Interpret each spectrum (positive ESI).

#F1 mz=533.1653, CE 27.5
[163.039: 48 [C9H7O3+] | 283.060: 51 [C16H11O5+] | 297.040: 124 [C16H9O6+] | 299.055: 999 [C16H11O6+] | 315.050: 99 [C16H11O7+] | 325.107: 81 [C19H17O5+] | 337.107: 98 [C20H17O5+ (loss of C6H12O7)] | 353.102: 263 [C20H17O6+ (loss of C6H12O6)] | 371.112: 89 [C20H19O7+ (loss of C6H10O5)] | 533.165: 657 [C26H29O12+ precursor]]
Result: Likely formula C26H28O12 ([M+H]+, ion C26H29O12+). Estimated probability 0.96.

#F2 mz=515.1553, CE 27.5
[69.034: 57 [C4H5O+] | 85.029: 109 [C4H5O2+] | 121.029: 41 [C7H5O2+] | 127.039: 46 [C6H7O3+] | 283.060: 341 [C16H11O5+] | 295.060: 99 [C17H11O5+] | 325.107: 162 [C19H17O5+ (loss of C7H10O6)] | 335.091: 98 [C20H15O5+ (loss of C6H12O6)] | 353.102: 999 [C20H17O6+ (loss of C6H10O5)] | 515.155: 83 [C26H27O11+ precursor]]
Result: Composition C26H27O11+; not identified further. Estimated probability 1.00.

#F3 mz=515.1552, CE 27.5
[69.034: 89 [C4H5O+] | 85.029: 153 [C4H5O2+] | 105.034: 101 [C7H5O+] | 217.050: 210 [C12H9O4+] | 267.196: 88 | 283.060: 270 [C16H11O5+] | 295.060: 107 [C17H11O5+] | 325.107: 158 [C19H17O5+ (loss of C7H10O6)] | 353.102: 999 [C20H17O6+ (loss of C6H10O5)] | 515.154: 96 [C26H27O11+ precursor]]
Result: Composition C26H27O11+; not identified further. Estimated probability 1.00.

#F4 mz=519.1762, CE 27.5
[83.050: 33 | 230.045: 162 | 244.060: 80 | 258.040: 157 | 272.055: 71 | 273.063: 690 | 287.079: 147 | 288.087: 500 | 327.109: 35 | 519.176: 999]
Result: Unassigned.

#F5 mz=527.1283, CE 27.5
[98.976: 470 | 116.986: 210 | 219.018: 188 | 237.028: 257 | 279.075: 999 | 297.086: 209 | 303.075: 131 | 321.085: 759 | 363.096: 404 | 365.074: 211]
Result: Not annotated.

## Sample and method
Study organism: Citrus trifoliata
Acquired on: Q Exactive
Title: Reference metabolome of Citrus trifoliata, several tissues, redundant spectra removed
